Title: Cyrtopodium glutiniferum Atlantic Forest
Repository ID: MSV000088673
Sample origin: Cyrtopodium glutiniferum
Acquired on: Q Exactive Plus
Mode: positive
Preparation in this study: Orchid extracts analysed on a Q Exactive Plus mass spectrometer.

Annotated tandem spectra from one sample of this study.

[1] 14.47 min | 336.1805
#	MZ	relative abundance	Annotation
1	97.1018	58	C7H13+
2	120.0812	999	C8H10N+
3	121.0847	89
4	125.0965	48	C8H13O+
5	166.0866	149	C9H12NO2+ (loss of C9H14O3)
6	272.1650	149	C17H22NO2+ (loss of CH2O2 + H2O)
7	290.1754	194	C17H24NO3+ (loss of CH2O2)
8	291.1786	48
9	318.1706	104	C18H24NO4+ (loss of H2O)
10	336.1825	37	precursor
What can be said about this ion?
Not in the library, but it fragments like 3-hydroxynonanoyl phenylalanine (CCCCCCC(O)CC(=O)NC(Cc1ccccc1)C(=O)O) offset by +13.9793 = +O -H2. That gives C18H25NO5 ([M+H]+). The link is tentative.

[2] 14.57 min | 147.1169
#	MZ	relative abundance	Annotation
1	67.0551	95	C5H7+ (loss of C6H8)
2	79.0549	83	C6H7+ (loss of C5H8)
3	81.0706	71	C6H9+ (loss of C5H6)
4	91.0549	480	C7H7+ (loss of C4H8)
5	105.0705	728	C8H9+ (loss of C3H6)
6	119.0497	107
7	119.0860	723	C9H11+ (loss of C2H4)
8	120.0892	73
9	123.9648	113
10	147.1172	999	precursor
Which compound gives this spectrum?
Composition C11H15+; not identified further.

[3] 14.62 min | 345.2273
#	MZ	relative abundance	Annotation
1	81.0705	89	C6H9+
2	90.0556	98
3	107.0497	234	C7H7O+
4	111.0446	151	C6H7O2+
5	137.0600	999	C8H9O2+
6	138.0632	132
7	139.0392	223	C7H7O3+
8	151.0392	85	C8H7O3+ (loss of C10H26O3)
9	291.1961	173	C18H27O3+ (loss of 3 H2O)
10	309.2062	79
Identity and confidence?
C18H33O6+; most likely C18H32O6 as [M+H]+. No structure assigned.
Possible structures for C18H32O6 [M+H]+ (probability): FA 18:2+4O, CCC(O)C1CC(O)C(C=CC(O)CCCCCCCC(=O)O)O1 (6%); delta14-10-PhytoF, CCC(O)C=CC1OC(C(O)CCCCCCCC(=O)O)CC1O (5%); delta14-9-PhytoF, CCC(O)C=CC(O)C1CC(O)C(CCCCCCCC(=O)O)O1 (4%); something else (85%)

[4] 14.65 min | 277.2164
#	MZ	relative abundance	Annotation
1	67.0551	226	C5H7+
2	79.0550	217	C6H7+ (loss of C12H22O2)
3	81.0706	263	C6H9+ (loss of C12H20O2)
4	93.0705	395	C7H9+ (loss of C11H20O2)
5	95.0862	231	C7H11+ (loss of C11H18O2)
6	105.0705	144	C8H9+ (loss of C10H20O2)
7	107.0861	241	C8H11+ (loss of C10H18O2)
8	121.1017	213	C9H13+ (loss of C9H16O2)
9	135.1172	231	C10H15+ (loss of C8H14O2)
10	277.2167	999	precursor
Best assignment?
Composition C18H29O2+; not identified further.

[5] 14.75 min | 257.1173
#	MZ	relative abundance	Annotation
1	129.0702	31
2	131.0495	106	C9H7O+ (loss of C7H10O2)
3	173.0602	32
4	213.0913	845	C14H13O2+ (loss of C2H4O)
5	214.0947	165
6	239.1070	90	C16H15O2+ (loss of H2O)
7	257.1176	999	precursor
Annotation?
Composition C16H17O3+; not identified further.

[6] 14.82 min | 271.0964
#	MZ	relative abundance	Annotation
1	121.0653	405	C8H9O+ (loss of C8H6O3)
2	122.0686	385
3	165.0701	214	C13H9+ (loss of C3H6O4)
4	211.0758	579	C14H11O2+ (loss of C2H4O2)
5	212.0822	240
6	225.0551	537	C14H9O3+ (loss of C2H6O)
7	229.0861	270	C14H13O3+ (loss of C2H2O)
8	239.0706	664	C15H11O3+ (loss of CH4O)
9	257.0813	619	C15H13O4+ (loss of CH2)
10	271.0972	999	precursor
Best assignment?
Composition C16H15O4+; not identified further.

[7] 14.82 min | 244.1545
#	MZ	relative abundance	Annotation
1	67.0550	404	C5H7+ (loss of C7H15NO4)
2	69.0342	56	C4H5O+ (loss of C8H17NO3)
3	81.0706	97	C6H9+ (loss of C6H13NO4)
4	90.0556	999	C3H8NO2+ (loss of C9H14O2)
5	93.0704	59	C7H9+ (loss of C5H13NO4)
6	95.0859	66	C7H11+ (loss of C5H11NO4)
7	109.1017	466	C8H13+ (loss of C4H9NO4)
8	173.1177	127	C9H17O3+ (loss of C3H5NO)
9	198.1489	81	C11H20NO2+ (loss of CH2O2)
10	244.1553	58	precursor
Which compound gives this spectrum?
Composition C12H22NO4+; not identified further. Class: Carboxylic acids and derivatives.

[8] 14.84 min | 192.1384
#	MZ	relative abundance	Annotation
1	105.0704	999	C8H9+ (loss of C4H9NO)
2	107.0860	237	C8H11+ (loss of C4H7NO)
3	119.0858	178	C9H11+ (loss of C3H7NO)
4	122.0967	286	C8H12N+ (loss of C4H6O)
5	133.0651	768	C9H9O+ (loss of C3H9N)
6	133.1014	355	C10H13+ (loss of C2H5NO)
7	135.1171	688	C10H15+ (loss of C2H3NO)
8	161.0598	241
9	175.1484	344
10	192.1384	707	precursor
Identity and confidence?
Composition C12H18NO+; not identified further.

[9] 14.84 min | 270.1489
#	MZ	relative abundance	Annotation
1	91.0547	40	C7H7+ (loss of C10H13NO2)
2	93.0704	52	C7H9+ (loss of C10H11NO2)
3	105.0704	180	C8H9+ (loss of C9H11NO2)
4	121.0651	999	C8H9O+ (loss of C9H11NO)
5	122.0685	105
6	138.0915	265	C8H12NO+ (loss of C9H8O)
7	211.0755	84
8	239.0705	121
9	243.1021	35
10	270.1492	181	precursor
Best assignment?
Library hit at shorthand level: FA 9:4 amide of tyramine | C17H19NO2 | [M+H]+. The chain is known only by its carbons and double bonds. Class: N-acyl amide.

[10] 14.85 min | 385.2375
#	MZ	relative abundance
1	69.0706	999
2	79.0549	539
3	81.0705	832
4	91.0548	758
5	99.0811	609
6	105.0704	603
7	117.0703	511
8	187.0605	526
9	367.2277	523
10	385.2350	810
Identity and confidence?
No annotation.

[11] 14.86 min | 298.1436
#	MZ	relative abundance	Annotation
1	81.0703	133	C6H9+
2	95.0859	164	C7H11+
3	103.0545	155	C8H7+ (loss of C10H13NO3)
4	130.9389	171
5	131.0496	999	C9H7O+ (loss of C9H13NO2)
6	131.0856	170	C10H11+ (loss of C8H9NO3)
7	151.0758	181	C9H11O2+ (loss of C9H9NO)
8	159.0804	231	C11H11O+ (loss of C7H9NO2)
9	187.0014	157
10	280.1592	139
Identity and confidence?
Composition C18H20NO3+; not identified further.

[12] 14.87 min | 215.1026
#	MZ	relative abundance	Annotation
1	74.0973	515	C4H12N+ (loss of C5H3NO4)
2	80.0501	465	C5H6N+ (loss of C4H9NO4)
3	81.0342	657	C5H5O+ (loss of C4H10N2O3)
4	98.9849	666
5	107.0496	659	C7H7O+ (loss of C2H8N2O3)
6	110.0604	342	C6H8NO+ (loss of C3H7NO3)
7	137.0712	999	C7H9N2O+ (loss of C2H6O3)
8	197.0926	421	C9H13N2O3+ (loss of H2O)
9	198.1129	343
10	215.1034	775	precursor
Best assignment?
C9H15N2O4+; most likely C9H14N2O4 as [M+H]+. No structure assigned. Class: Diazines.
Possible structures for C9H14N2O4 [M+H]+ (probability): 1-(5-methylpyrazin-2-yl)butane-1,2,3,4-tetrol, Cc1cnc(C(O)C(O)C(O)CO)cn1 (7%); 1-(6-methylpyrazin-2-yl)butane-1,2,3,4-tetrol, Cc1cncc(C(O)C(O)C(O)CO)n1 (7%); something else (86%)

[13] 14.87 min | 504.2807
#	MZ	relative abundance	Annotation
1	81.0706	459	C6H9+
2	93.0706	999	C7H9+
3	95.0861	466	C7H11+
4	105.0704	442	C8H9+
5	107.0861	366	C8H11+
6	109.1017	569	C8H13+
7	119.0862	370	C9H11+
8	135.1171	570	C10H15+
9	147.1172	549	C11H15+
10	203.1798	953	C15H23+
Which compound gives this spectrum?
C24H42NO10+; most likely C24H38O10 as [M+NH4]+. No structure assigned.

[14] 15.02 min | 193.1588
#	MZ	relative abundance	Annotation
1	71.0863	162	C5H11+ (loss of C8H10O)
2	79.0549	999	C6H7+ (loss of C7H14O)
3	105.0704	241	C8H9+ (loss of C5H12O)
4	107.0861	166	C8H11+ (loss of C5H10O)
5	119.0859	187	C9H11+ (loss of C4H10O)
6	133.1017	249	C10H13+ (loss of C3H8O)
7	135.0444	486
8	135.1172	321	C10H15+ (loss of C3H6O)
9	175.1486	307	C13H19+ (loss of H2O)
10	193.1589	569	precursor
Identity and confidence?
Composition C13H21O+; not identified further.

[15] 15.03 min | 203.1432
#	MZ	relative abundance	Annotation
1	81.0706	126	C6H9+ (loss of C8H10O)
2	95.0862	195	C7H11+ (loss of C7H8O)
3	105.0704	268	C8H9+ (loss of C6H10O)
4	109.1018	152	C8H13+ (loss of C6H6O)
5	119.0860	243	C9H11+ (loss of C5H8O)
6	126.0555	139
7	133.1016	163	C10H13+ (loss of C4H6O)
8	147.0807	242	C10H11O+ (loss of C4H8)
9	147.1171	375	C11H15+ (loss of C3H4O)
10	203.1434	999	precursor
What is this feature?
Composition C14H19O+; not identified further.

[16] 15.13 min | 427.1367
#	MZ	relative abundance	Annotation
1	81.0706	9
2	187.0365	18	C9H8NaO3+
3	201.0528	60	C10H10NaO3+
4	202.0565	9
5	218.0551	25	C10H11NaO4+•
6	219.0632	8
7	232.0710	218	C11H13NaO4+•
8	233.0757	43
9	250.0454	7
10	427.1371	999	precursor
What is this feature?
C21H24NaO8+; most likely C21H24O8 as [M+Na]+. No structure assigned.
Possible structures for C21H24O8 [M+Na]+ (probability): COc1cc(C(=O)C(CO)Oc2c(OC)cc(C=CCO)cc2OC)ccc1O (43%); Nitidanin, COc1cc(C2Oc3cc(C=CCO)cc(OC)c3OC2CO)cc(OC)c1O (9%); COc1cc(C=CCO)cc(OC)c1OC(CO)C(O)c1ccc2c(c1)OCO2 (in silico) (3%); something else (45%)

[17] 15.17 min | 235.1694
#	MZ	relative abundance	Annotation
1	81.0706	105	C6H9+ (loss of C9H14O2)
2	93.0705	138	C7H9+ (loss of C8H14O2)
3	95.0862	105	C7H11+ (loss of C8H12O2)
4	107.0860	128	C8H11+ (loss of C7H12O2)
5	119.0859	130	C9H11+ (loss of C6H12O2)
6	121.1016	129	C9H13+ (loss of C6H10O2)
7	159.1172	110	C12H15+ (loss of C3H8O2)
8	191.1435	263	C13H19O+ (loss of C2H4O)
9	217.1590	180	C15H21O+ (loss of H2O)
10	235.1696	999	precursor
What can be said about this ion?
Composition C15H23O2+; not identified further.

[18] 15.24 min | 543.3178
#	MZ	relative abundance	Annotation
1	72.0815	167	C4H10N+
2	129.0705	82	C10H9+
3	143.1180	73	C7H15N2O+
4	157.0650	999	C11H9O+
5	158.0686	110
6	171.1131	65	C8H15N2O2+
7	228.1386	74	C15H18NO+
8	256.1335	350	C16H18NO2+
9	327.1709	204	C19H23N2O3+
10	426.2405	136	C24H32N3O4+ (loss of C5H11NO2)
Best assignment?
C29H43N4O6+; most likely C29H42N4O6 as [M+H]+. No structure assigned.
Possible structures for C29H42N4O6 [M+H]+ (probability): Arthroamide, CC1NC(=O)C(C(C)C)NC(=O)CC(C=Cc2ccccc2)OC(=O)C(C(C)C)NC(=O)C(C(C)C)NC1=O (19%); CC(NC(=O)C(NC(=O)C=CC=Cc1ccccc1)C(C)C)C(=O)NC(C(=O)NC(C(=O)O)C(C)C)C(C)C (in silico) (8%); something else (73%)

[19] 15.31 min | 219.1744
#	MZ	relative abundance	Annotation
1	81.0707	126	C6H9+ (loss of C9H14O)
2	105.0704	141	C8H9+ (loss of C7H14O)
3	117.0702	157	C9H9+ (loss of C6H14O)
4	119.0857	132	C9H11+ (loss of C6H12O)
5	121.1015	184	C9H13+ (loss of C6H10O)
6	131.0860	137	C10H11+ (loss of C5H12O)
7	133.1016	134	C10H13+ (loss of C5H10O)
8	159.1172	239	C12H15+ (loss of C3H8O)
9	203.1432	134	C14H19O+ (loss of CH4)
10	219.1745	999	precursor
Best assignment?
Composition C15H23O+; not identified further.

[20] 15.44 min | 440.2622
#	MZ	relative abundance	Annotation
1	81.0707	23	C6H9+
2	84.0814	62	C5H10N+
3	128.0325	49	C3H7NNaO3+
4	157.0657	29	C11H9O+
5	335.2191	99
6	353.2305	49	C18H34NaO5+ (loss of C3H5NO2)
7	378.2635	73	C20H37NNaO4+ (loss of CH2O3)
8	422.2533	140	C21H37NNaO6+ (loss of H2O)
9	423.2428	61
10	440.2614	999	precursor
What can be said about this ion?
C21H39NNaO7+; most likely C21H39NO7 as [M+Na]+. No structure assigned.

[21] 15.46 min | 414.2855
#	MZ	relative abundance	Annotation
1	56.0504	273	C3H6N+
2	74.0608	836	C3H8NO+
3	102.0556	572	C4H8NO2+
4	120.0660	999	C4H10NO3+
5	190.0605	250
6	295.2270	260
7	378.2650	236	C22H36NO4+ (loss of 2 H2O)
8	396.2757	765	C22H38NO5+ (loss of H2O)
9	397.2784	274
10	414.2835	253	precursor
Identity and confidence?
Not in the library, but it fragments like FA 16:1 amide of homoserine offset by +58.0055 = +C2H2O2. Likely C22H39NO6, observed as [M+H]+. The formula is firmer than the structure.

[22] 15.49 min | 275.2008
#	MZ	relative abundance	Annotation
1	67.0550	122	C5H7+
2	81.0706	148	C6H9+ (loss of C12H18O2)
3	91.0548	194	C7H7+ (loss of C11H20O2)
4	93.0705	160	C7H9+ (loss of C11H18O2)
5	105.0704	326	C8H9+ (loss of C10H18O2)
6	119.0859	221	C9H11+ (loss of C9H16O2)
7	133.1015	242	C10H13+ (loss of C8H14O2)
8	145.1013	129	C11H13+ (loss of C7H14O2)
9	147.1171	220	C11H15+ (loss of C7H12O2)
10	275.2010	999	precursor
What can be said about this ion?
Composition C18H27O2+; not identified further. Class: Fatty Acyls.

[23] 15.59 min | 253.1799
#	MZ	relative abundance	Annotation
1	67.0551	620	C5H7+ (loss of C10H18O3)
2	79.0550	808	C6H7+ (loss of C9H18O3)
3	81.0706	946	C6H9+ (loss of C9H16O3)
4	91.0549	618	C7H7+ (loss of C8H18O3)
5	93.0705	999	C7H9+ (loss of C8H16O3)
6	95.0862	747	C7H11+ (loss of C8H14O3)
7	107.0860	785	C8H11+ (loss of C7H14O3)
8	119.0859	571	C9H11+ (loss of C6H14O3)
9	121.1016	762	C9H13+ (loss of C6H12O3)
10	235.1690	596
What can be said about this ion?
Ion C15H25O3+; neutral C15H24O3, RDBE 4; structure open.

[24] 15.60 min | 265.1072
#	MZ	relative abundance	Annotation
1	95.0862	333	C7H11+ (loss of C7H6O5)
2	145.0653	415	C10H9O+ (loss of C4H8O4)
3	159.0803	362	C11H11O+ (loss of C3H6O4)
4	167.0708	552	C9H11O3+ (loss of C5H6O2)
5	173.0600	570	C11H9O2+ (loss of C3H8O3)
6	187.0757	426	C12H11O2+ (loss of C2H6O3)
7	205.0864	999	C12H13O3+ (loss of C2H4O2)
8	219.1018	362	C13H15O3+ (loss of CH2O2)
9	247.0964	497
10	265.1087	403	precursor
What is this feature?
Composition C14H17O5+; not identified further.

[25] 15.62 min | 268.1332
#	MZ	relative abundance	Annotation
1	91.0548	32
2	93.0705	61	C7H9+ (loss of C10H9NO2)
3	103.0548	168	C8H7+ (loss of C9H11NO2)
4	121.0652	536	C8H9O+ (loss of C9H9NO)
5	122.0685	49
6	131.0495	999	C9H7O+ (loss of C8H11NO)
7	132.0528	115
8	268.1337	183	precursor
Annotation?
Composition C17H18NO2+; not identified further. Class: Cinnamic acids and derivatives.

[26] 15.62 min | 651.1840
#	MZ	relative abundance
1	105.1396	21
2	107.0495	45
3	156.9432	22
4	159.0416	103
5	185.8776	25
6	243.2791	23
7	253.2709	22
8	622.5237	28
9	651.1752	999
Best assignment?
No annotation.

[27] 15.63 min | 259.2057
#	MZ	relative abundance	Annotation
1	105.0705	339	C8H9+ (loss of C10H18O)
2	119.0862	241	C9H11+ (loss of C9H16O)
3	131.0859	202	C10H11+ (loss of C8H16O)
4	133.1020	246	C10H13+ (loss of C8H14O)
5	145.1012	203	C11H13+ (loss of C7H14O)
6	147.1172	212	C11H15+ (loss of C7H12O)
7	159.1171	250	C12H15+ (loss of C6H12O)
8	173.1330	195	C13H17+ (loss of C5H10O)
9	241.1954	264	C18H25+ (loss of H2O)
10	259.2063	999	precursor
Which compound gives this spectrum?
Composition C18H27O+; not identified further.

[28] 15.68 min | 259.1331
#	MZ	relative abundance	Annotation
1	91.0549	104	C7H7+ (loss of C9H12O3)
2	93.0705	164	C7H9+ (loss of C9H10O3)
3	103.0548	117	C8H7+ (loss of C8H12O3)
4	105.0705	151	C8H9+ (loss of C8H10O3)
5	121.0652	999	C8H9O+ (loss of C8H10O2)
6	122.0681	87
7	151.0756	662	C9H11O2+ (loss of C7H8O)
8	152.0800	88
9	165.0913	371	C10H13O2+ (loss of C6H6O)
10	259.1328	813	precursor
Identity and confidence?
Composition C16H19O3+; not identified further. Class: Stilbenes.

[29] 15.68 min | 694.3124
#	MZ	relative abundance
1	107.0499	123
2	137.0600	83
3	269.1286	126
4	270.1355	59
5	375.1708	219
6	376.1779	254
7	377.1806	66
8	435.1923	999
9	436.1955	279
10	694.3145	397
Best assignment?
Unassigned.

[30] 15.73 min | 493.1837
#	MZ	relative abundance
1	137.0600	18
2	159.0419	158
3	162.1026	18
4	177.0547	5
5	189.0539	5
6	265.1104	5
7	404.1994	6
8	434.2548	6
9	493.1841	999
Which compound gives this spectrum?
No annotation.

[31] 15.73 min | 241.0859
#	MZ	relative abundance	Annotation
1	81.0342	139	C5H5O+ (loss of C10H8O2)
2	81.0705	78
3	95.0862	75
4	96.0813	74
5	155.0491	89	C11H7O+ (loss of C4H6O2)
6	183.0443	242	C12H7O2+ (loss of C3H6O)
7	211.0396	166	C13H7O3+ (loss of C2H6)
8	226.0627	999	C14H10O3+•
9	227.0662	208
10	241.0860	532	precursor
Annotation?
Best ion formula, uncertain: C15H13O3+. Possibly formed in the source.

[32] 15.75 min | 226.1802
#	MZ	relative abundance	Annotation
1	69.0706	220	C5H9+ (loss of C8H15NO2)
2	81.0706	338	C6H9+ (loss of C7H15NO2)
3	83.0862	404	C6H11+ (loss of C7H13NO2)
4	95.0862	305	C7H11+ (loss of C6H13NO2)
5	97.1018	255	C7H13+ (loss of C6H11NO2)
6	100.1126	189
7	107.0860	225	C8H11+ (loss of C5H13NO2)
8	163.1483	266	C12H19+ (loss of CH5NO2)
9	180.1750	584	C12H22N+ (loss of CH2O2)
10	226.1805	999	precursor
Annotation?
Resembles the [M+H-H2O]+ spectrum of FA 13:1;O2 (m/z 227.1642); the precursor differs by +HN -O. That gives C13H24NO2+. Probably O replaced by NH (such as acid to amide); the site is not known. The formula is firmer than the structure.

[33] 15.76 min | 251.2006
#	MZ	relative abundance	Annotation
1	67.0550	764	C5H7+ (loss of C11H20O2)
2	81.0706	999	C6H9+ (loss of C10H18O2)
3	93.0705	357	C7H9+ (loss of C9H18O2)
4	95.0863	985	C7H11+ (loss of C9H16O2)
5	98.9848	676
6	109.1017	701	C8H13+ (loss of C8H14O2)
7	215.0823	418
8	233.0941	342
9	234.0765	356
10	251.2014	576	precursor
Which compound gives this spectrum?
Composition C16H27O2+; not identified further.

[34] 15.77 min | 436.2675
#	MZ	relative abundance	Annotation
1	83.0860	22	C6H11+
2	125.0962	23	C8H13O+
3	142.0479	71	C4H9NNaO3+
4	245.1402	21	C12H21O5+ (loss of C10H18NNaO)
5	335.2214	23	C18H32NaO4+ (loss of C4H7NO2)
6	353.2314	50	C18H34NaO5+ (loss of C4H5NO)
7	400.2500	27
8	418.2579	208	C22H37NNaO5+ (loss of H2O)
9	419.2602	81
10	436.2704	999	precursor
Identity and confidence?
C22H39NNaO6+; most likely C22H39NO6 as [M+Na]+. No structure assigned.

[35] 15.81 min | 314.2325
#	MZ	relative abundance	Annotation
1	60.0452	288	C2H6NO+
2	74.0607	219	C3H8NO+
3	81.0705	179	C6H9+
4	95.0863	270	C7H11+
5	102.0556	159	C4H8NO2+
6	106.0504	999	C3H8NO3+
7	120.0659	457	C4H10NO3+ (loss of C13H22O)
8	137.0601	320	C8H9O2+ (loss of C9H23NO2)
9	165.0549	206	C9H9O3+ (loss of C8H23NO)
10	314.2335	328	precursor
Identity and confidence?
Composition C17H32NO4+; not identified further.

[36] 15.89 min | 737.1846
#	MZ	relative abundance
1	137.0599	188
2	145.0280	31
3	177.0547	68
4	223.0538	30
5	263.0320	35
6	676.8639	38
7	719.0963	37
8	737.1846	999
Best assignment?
No annotation.

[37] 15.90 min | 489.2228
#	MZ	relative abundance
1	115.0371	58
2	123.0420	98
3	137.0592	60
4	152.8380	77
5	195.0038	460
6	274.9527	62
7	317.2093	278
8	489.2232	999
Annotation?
No annotation.

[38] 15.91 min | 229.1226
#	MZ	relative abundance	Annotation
1	79.0550	34
2	88.0763	46
3	91.0549	52	C7H7+ (loss of C8H10O2)
4	103.0547	34
5	105.0704	999	C8H9+ (loss of C7H8O2)
6	106.0738	98
7	137.0601	86	C8H9O2+ (loss of C7H8)
8	151.0757	361	C9H11O2+ (loss of C6H6)
9	152.0792	46
10	229.1224	295	precursor
Which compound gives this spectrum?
Composition C15H17O2+; not identified further. Class: Stilbenes.
